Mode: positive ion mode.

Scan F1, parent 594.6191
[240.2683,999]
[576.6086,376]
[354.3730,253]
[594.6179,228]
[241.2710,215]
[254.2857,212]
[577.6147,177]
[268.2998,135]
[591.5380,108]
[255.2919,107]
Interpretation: Assigned ions: 576.6086 C39H78NO+, 240.2683 C16H34N+. Best ion formula, uncertain: C39H80NO2+. Eluted at 603 s.

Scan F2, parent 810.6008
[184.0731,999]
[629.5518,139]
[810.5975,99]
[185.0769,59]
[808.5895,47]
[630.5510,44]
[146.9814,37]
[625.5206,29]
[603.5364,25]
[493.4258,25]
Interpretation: C46H85NO8P+; most likely C46H84NO8P as [M+H]+. No structure assigned. Eluted at 612 s.

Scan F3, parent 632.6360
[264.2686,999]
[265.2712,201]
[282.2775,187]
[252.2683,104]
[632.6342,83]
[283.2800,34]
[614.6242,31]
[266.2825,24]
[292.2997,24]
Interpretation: Main product ions: 282.2775 C18H36NO+, 264.2686 C18H34N+, 252.2683 C17H34N+. ceramide; Cer 18:1;O2/24:0; C42H83NO3; [M+H-H2O]+. Eluted at 676 s.

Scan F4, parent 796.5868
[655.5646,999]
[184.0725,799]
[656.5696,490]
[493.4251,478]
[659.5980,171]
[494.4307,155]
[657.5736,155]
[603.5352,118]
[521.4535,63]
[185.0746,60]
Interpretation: Fragment formulas: 655.5646 C43H75O4+, 493.4251 C31H57O4+, 184.0725 C5H15NO4P+. The ion is C45H83NO8P+. Eluted at 615 s.

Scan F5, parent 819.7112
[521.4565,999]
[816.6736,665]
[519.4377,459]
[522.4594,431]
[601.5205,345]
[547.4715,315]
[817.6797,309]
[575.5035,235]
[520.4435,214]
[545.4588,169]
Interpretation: No annotation. Eluted at 689 s.

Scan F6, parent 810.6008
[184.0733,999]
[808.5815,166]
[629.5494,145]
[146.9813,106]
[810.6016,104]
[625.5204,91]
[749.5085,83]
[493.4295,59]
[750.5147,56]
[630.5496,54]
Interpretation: Main product ions: 629.5494 C41H73O4+, 184.0733 C5H15NO4P+. C46H85NO8P+; most likely C46H84NO8P as [M+H]+. No structure assigned. Eluted at 621 s.

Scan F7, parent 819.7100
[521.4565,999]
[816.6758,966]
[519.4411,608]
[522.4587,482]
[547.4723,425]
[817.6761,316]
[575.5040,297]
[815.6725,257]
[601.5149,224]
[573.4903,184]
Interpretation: No confident match or formula. Eluted at 685 s.

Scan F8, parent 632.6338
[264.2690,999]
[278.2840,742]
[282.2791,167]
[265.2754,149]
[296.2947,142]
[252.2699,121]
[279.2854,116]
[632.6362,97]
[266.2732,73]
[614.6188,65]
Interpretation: The ion is C42H82NO2+. Class: Sphingolipids. Eluted at 639 s.

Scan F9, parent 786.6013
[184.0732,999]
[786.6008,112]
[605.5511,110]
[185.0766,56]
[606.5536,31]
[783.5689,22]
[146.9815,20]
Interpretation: Assigned ions: 605.5511 C39H73O4+, 184.0732 C5H15NO4P+. The ion is C44H85NO8P+. Eluted at 789 s.

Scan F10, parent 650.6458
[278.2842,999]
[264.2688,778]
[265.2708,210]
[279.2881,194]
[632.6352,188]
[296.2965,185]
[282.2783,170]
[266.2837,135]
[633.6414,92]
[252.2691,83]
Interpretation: Fragments: 632.6352 C42H82NO2+, 282.2783 C18H36NO+, 278.2842 C19H36N+, 266.2837 C18H36N+, 264.2688 C18H34N+, 252.2691 C17H34N+. Fragments are those of a ceramide. Mass fits Cer 42:1;O2, C42H83NO3, as [M+H]+. Only the total of carbons and double bonds is known. Eluted at 630 s.

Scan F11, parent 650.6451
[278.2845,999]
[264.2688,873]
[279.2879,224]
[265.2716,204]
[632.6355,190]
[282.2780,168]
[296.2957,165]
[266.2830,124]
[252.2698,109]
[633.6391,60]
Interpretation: Fragment formulas: 632.6355 C42H82NO2+, 282.2780 C18H36NO+, 278.2845 C19H36N+, 264.2688 C18H34N+. Level 3: Cer 42:1;O2 | C42H83NO3 | [M+H]+. Eluted at 635 s.

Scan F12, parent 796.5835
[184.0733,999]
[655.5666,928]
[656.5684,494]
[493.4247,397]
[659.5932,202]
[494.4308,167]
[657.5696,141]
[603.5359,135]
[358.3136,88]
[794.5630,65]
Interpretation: Fragment formulas: 659.5932 C43H79O4+, 655.5666 C43H75O4+, 493.4247 C31H57O4+, 184.0733 C5H15NO4P+. The ion is C45H83NO8P+. Class: Glycerophospholipids. Eluted at 612 s.

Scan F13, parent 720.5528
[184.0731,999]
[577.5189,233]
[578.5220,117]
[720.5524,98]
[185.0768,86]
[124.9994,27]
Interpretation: Peaks explained: 577.5189 C37H69O4+, 184.0731 C5H15NO4P+. Fragments are those of a phosphatidylcholine. Mass fits PC 31:0, C39H78NO8P, as [M+H]+. Eluted at 613 s.

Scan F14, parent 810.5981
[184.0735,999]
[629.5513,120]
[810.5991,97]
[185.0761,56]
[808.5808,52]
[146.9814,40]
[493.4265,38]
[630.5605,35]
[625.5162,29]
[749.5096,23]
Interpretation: Main product ions: 629.5513 C41H73O4+, 184.0735 C5H15NO4P+. C46H85NO8P+; most likely C46H84NO8P as [M+H]+. No structure assigned. Eluted at 613 s.

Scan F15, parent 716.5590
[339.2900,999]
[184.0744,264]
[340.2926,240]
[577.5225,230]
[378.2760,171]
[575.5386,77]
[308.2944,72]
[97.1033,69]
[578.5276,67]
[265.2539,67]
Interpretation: Fragment formulas: 575.5386 C38H71O3+, 378.2760 C19H41NO4P+, 339.2900 C21H39O3+, 184.0744 C12H10NO+. The ion is C40H79NO7P+. Class: Glycerophospholipids. Eluted at 643 s.

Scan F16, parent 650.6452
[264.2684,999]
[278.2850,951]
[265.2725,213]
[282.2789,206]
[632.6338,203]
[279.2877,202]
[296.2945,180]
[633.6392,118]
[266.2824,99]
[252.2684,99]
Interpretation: Assigned ions: 282.2789 C18H36NO+, 278.2850 C19H36N+, 264.2684 C18H34N+. Fragments are those of a ceramide. Mass fits Cer 42:1;O2, C42H83NO3, as [M+H]+. Only the total of carbons and double bonds is known. Eluted at 636 s.

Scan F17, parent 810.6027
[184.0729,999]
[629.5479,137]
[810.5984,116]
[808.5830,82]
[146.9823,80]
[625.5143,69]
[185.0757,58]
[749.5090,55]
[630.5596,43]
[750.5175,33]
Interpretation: Peaks explained: 629.5479 C41H73O4+, 625.5143 C34H74O7P+, 184.0729 C5H15NO4P+. C46H85NO8P+; most likely C46H84NO8P as [M+H]+. No structure assigned. Eluted at 617 s.

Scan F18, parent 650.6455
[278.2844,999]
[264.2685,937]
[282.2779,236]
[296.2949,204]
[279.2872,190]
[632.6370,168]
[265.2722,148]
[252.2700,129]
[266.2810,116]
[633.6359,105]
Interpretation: Main product ions: 296.2949 C19H38NO+, 282.2779 C18H36NO+, 278.2844 C19H36N+, 264.2685 C18H34N+. Cer 42:1;O2, C42H83NO3, [M+H]+; ceramide by its class-specific fragments. Eluted at 629 s.

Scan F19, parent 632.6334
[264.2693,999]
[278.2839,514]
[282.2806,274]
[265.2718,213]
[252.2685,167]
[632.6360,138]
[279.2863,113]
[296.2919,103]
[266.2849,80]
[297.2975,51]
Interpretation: Fragment formulas: 278.2839 C19H36N+, 264.2693 C18H34N+, 252.2685 C17H34N+. Fragments are those of a ceramide. Mass fits Cer 42:1;O2, C42H83NO3, as [M+H-H2O]+. Eluted at 643 s.

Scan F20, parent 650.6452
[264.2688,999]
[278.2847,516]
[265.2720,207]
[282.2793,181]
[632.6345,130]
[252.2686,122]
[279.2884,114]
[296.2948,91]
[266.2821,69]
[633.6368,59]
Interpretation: Main product ions: 282.2793 C18H36NO+, 278.2847 C19H36N+, 264.2688 C18H34N+. Cer 42:1;O2, C42H83NO3, [M+H]+; ceramide by its class-specific fragments. Eluted at 643 s.

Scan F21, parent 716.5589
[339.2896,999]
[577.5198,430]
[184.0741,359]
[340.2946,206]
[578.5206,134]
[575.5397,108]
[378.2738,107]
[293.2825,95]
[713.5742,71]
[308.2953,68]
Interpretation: The ion is C40H79NO7P+. Eluted at 640 s.

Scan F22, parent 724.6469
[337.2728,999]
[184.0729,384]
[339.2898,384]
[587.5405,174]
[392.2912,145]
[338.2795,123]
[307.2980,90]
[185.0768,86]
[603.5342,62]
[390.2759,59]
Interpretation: Not annotated. Eluted at 616 s.

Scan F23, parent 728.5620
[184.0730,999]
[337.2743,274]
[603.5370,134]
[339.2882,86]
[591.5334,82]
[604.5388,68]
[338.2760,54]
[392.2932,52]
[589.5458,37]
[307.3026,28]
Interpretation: Assigned ions: 603.5370 C39H71O4+, 339.2882 C21H39O3+, 337.2743 C21H37O3+, 184.0730 C5H15NO4P+. The ion is C41H79NO7P+. Eluted at 641 s.

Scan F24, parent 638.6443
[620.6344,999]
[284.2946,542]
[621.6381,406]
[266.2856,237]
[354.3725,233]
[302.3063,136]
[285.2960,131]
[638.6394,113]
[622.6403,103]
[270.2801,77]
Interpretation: Fragment formulas: 620.6344 C41H82NO2+, 354.3725 C23H48NO+, 284.2946 C18H38NO+. C41H84NO3+; most likely C41H83NO3 as [M+H]+. No structure assigned. Eluted at 664 s.

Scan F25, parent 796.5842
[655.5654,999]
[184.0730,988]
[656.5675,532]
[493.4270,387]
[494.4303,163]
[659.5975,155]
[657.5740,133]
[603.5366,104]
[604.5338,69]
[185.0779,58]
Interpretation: The ion is C45H83NO8P+. Class: Glycerophospholipids. Eluted at 614 s.

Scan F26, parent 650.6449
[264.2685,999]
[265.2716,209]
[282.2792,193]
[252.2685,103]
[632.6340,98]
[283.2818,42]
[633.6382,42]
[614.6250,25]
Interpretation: Assigned ions: 632.6340 C42H82NO2+, 282.2792 C18H36NO+, 264.2685 C18H34N+, 252.2685 C17H34N+. [M+H]+ of Cer 18:1;O2/24:0, C42H83NO3 (rule-based lipid annotation). Eluted at 677 s.

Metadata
Source given for the study: food metagenome
Instrument: maXis
Sample metadata: extract: ethanol; method: C18 RP-UHPLC, positive mode, maXis Impact
Project: GFOP - Food - Plate8 normalLQ
Tags: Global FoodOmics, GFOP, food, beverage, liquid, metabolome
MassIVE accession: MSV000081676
